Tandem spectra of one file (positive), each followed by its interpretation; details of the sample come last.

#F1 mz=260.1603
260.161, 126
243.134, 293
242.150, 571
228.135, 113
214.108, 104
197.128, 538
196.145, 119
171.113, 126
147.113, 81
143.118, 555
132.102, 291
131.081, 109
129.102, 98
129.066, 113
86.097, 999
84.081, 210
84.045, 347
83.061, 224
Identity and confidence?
C11H22N3O4+; most likely C11H21N3O4 as [M+H]+. No structure assigned. (p = 0.96). Observed at 32 s.
Chance of each structure for C11H21N3O4 [M+H]+: Gln-Ile, CCC(C)C(NC(=O)C(N)CCC(N)=O)C(=O)O, p=0.10 | Gln-Leu, CC(C)CC(NC(=O)C(N)CCC(N)=O)C(=O)O, p=0.06 | not listed, p=0.84
Annotated peaks: 83.061 C4H7N2+ | 84.045 C4H6NO+ | 84.081 C5H10N+ | 86.097 C5H12N+ | 129.066 C5H9N2O2+ | 129.102 C6H13N2O+ | 131.081 C5H11N2O2+ | 132.102 C6H14NO2+ | 143.118 C7H15N2O+ | 147.113 C6H15N2O2+ | 171.113 C8H15N2O2+ | 196.145 C10H18N3O+ | 197.128 C10H17N2O2+ | 214.108 C10H16NO4+ | 228.135 C10H18N3O3+ | 242.150 C11H20N3O3+ | 243.134 C11H19N2O4+ | 260.161 C11H22N3O4+ precursor

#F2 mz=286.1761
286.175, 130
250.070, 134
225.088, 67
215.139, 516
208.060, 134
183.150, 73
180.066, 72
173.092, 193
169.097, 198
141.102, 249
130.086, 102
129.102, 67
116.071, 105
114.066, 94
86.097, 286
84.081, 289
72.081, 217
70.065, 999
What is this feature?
C13H24N3O4+; most likely C13H23N3O4 as [M+H]+. No structure assigned. (p = 0.96). Observed at 31 s.
Annotated peaks: 70.065 C4H8N+ | 72.081 C4H10N+ | 84.081 C5H10N+ | 86.097 C5H12N+ | 114.066 C4H8N3O+ | 116.071 C5H10NO2+ | 129.102 C6H13N2O+ | 130.086 C6H12NO2+ | 141.102 C7H13N2O+ | 169.097 C8H13N2O2+ | 173.092 C7H13N2O3+ | 183.150 C10H19N2O+ | 215.139 C10H19N2O3+ | 286.175 C13H24N3O4+ precursor

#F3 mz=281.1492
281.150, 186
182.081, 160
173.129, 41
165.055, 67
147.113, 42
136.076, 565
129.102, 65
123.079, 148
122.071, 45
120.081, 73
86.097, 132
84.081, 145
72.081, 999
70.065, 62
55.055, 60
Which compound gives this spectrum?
Level 3: C14H20N2O4 | [M+H]+ | Val-Tyr or isomer | c1cc(CC(NC(=O)C(N)C(C)C)C(=O)O)ccc1O. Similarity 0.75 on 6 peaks. Observed at 35 s.
Annotated peaks: 55.055 C4H7+ | 72.081 C4H10N+ | 136.076 C8H10NO+ | 165.055 C9H9O3+ | 182.081 C9H12NO3+ | 281.150 C14H21N2O4+ precursor

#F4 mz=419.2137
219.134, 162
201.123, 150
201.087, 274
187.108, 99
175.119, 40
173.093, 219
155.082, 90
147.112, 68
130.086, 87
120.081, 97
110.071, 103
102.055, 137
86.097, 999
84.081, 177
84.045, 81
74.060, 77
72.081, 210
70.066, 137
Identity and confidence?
C17H31N4O8+; most likely C17H30N4O8 as [M+H]+. No structure assigned. Likely class: Polypeptides. (p = 0.94). Observed at 33 s.
Annotated peaks: 70.066 C4H8N+ | 72.081 C4H10N+ | 74.060 C3H8NO+ | 84.045 C4H6NO+ | 84.081 C5H10N+ | 86.097 C5H12N+ | 102.055 C4H8NO2+ | 110.071 C5H8N3+ | 120.081 C8H10N+ | 130.086 C6H12NO2+ | 147.112 C6H15N2O2+ | 155.082 C7H11N2O2+ | 173.093 C7H13N2O3+ | 175.119 C6H15N4O2+ | 187.108 C8H15N2O3+ | 201.087 C8H13N2O4+ | 201.123 C9H17N2O3+ | 219.134 C9H19N2O4+

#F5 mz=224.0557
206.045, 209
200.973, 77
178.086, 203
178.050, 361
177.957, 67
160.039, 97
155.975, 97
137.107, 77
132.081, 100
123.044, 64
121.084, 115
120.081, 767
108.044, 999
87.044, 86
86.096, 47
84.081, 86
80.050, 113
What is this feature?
C10H10NO5+; most likely C10H9NO5 as [M+H]+. No structure assigned. (p = 0.70). Observed at 34 s.
Chance of each structure for C10H9NO5 [M+H]+: O=Cc1ccc2n1C(CC(=O)O)C(=O)OC2 (in silico), p=0.09 | O=C1C=CC(=NC(CC(=O)O)C(=O)O)C=C1 (in silico), p=0.04 | not listed, p=0.87
Annotated peaks: 80.050 C5H6N+ | 87.044 C4H7O2+ | 108.044 C6H6NO+ | 123.044 C7H7O2+ | 160.039 C9H6NO2+ | 178.050 C9H8NO3+ | 206.045 C10H8NO4+

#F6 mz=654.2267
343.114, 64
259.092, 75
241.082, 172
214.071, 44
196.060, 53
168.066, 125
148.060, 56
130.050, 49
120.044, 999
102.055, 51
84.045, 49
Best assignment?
C27H36N5O14+; most likely C27H35N5O14 as [M+H]+. No structure assigned. (p = 0.95). Observed at 31 s.
Chance of each structure for C27H35N5O14 [M+H]+: Nc1ccc(C(=O)NC(CCC(=O)NC(CCC(=O)NC(CCC(=O)NC(CCC(=O)O)C(=O)O)C(=O)O)C(=O)O)C(=O)O)cc1 (in silico), p=0.22 | not listed, p=0.78
Annotated peaks: 84.045 C4H6NO+ | 102.055 C4H8NO2+ | 120.044 C7H6NO+ | 130.050 C5H8NO3+ | 148.060 C5H10NO4+ | 168.066 C8H10NO3+ | 196.060 C9H10NO4+ | 214.071 C9H12NO5+ | 241.082 C10H13N2O5+ | 259.092 C10H15N2O6+ | 343.114 C14H19N2O8+

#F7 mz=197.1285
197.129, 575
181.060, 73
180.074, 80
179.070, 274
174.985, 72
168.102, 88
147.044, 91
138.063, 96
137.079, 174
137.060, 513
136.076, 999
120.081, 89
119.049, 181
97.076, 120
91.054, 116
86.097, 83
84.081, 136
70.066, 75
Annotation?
Ion formula C10H17N2O2+; adduct and structure open. (p = 0.99). Observed at 36 s.
Annotated peaks: 70.066 C4H8N+ | 84.081 C5H10N+ | 86.097 C5H12N+ | 91.054 C7H7+ | 97.076 C5H9N2+ | 119.049 C8H7O+ | 120.081 C8H10N+ | 136.076 C8H10NO+ | 137.060 C8H9O2+ | 168.102 C9H14NO2+ | 197.129 C10H17N2O2+ precursor

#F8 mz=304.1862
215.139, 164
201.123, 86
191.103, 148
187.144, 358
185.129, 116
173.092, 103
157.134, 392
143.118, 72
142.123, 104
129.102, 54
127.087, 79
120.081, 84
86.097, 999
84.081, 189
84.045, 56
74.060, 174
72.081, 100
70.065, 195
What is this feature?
C13H26N3O5+; most likely C13H25N3O5 as [M+H]+. No structure assigned. Likely class: Polypeptides. (p = 0.99). Observed at 33 s.
Chance of each structure for C13H25N3O5 [M+H]+: Ile-Ala-Thr, CCC(C)C(N)C(=O)NC(C)C(=O)NC(C(=O)O)C(C)O, p=0.24 | Leu-Ala-Thr, CC(C)CC(N)C(=O)NC(C)C(=O)NC(C(=O)O)C(C)O, p=0.06 | not listed, p=0.70
Annotated peaks: 70.065 C4H8N+ | 72.081 C4H10N+ | 74.060 C3H8NO+ | 84.045 C4H6NO+ | 84.081 C5H10N+ | 86.097 C5H12N+ | 120.081 C8H10N+ | 127.087 C6H11N2O+ | 129.102 C6H13N2O+ | 142.123 C8H16NO+ | 143.118 C7H15N2O+ | 157.134 C8H17N2O+ | 173.092 C7H13N2O3+ | 185.129 C9H17N2O2+ | 187.144 C9H19N2O2+ | 191.103 C7H15N2O4+ | 201.123 C9H17N2O3+ | 215.139 C10H19N2O3+
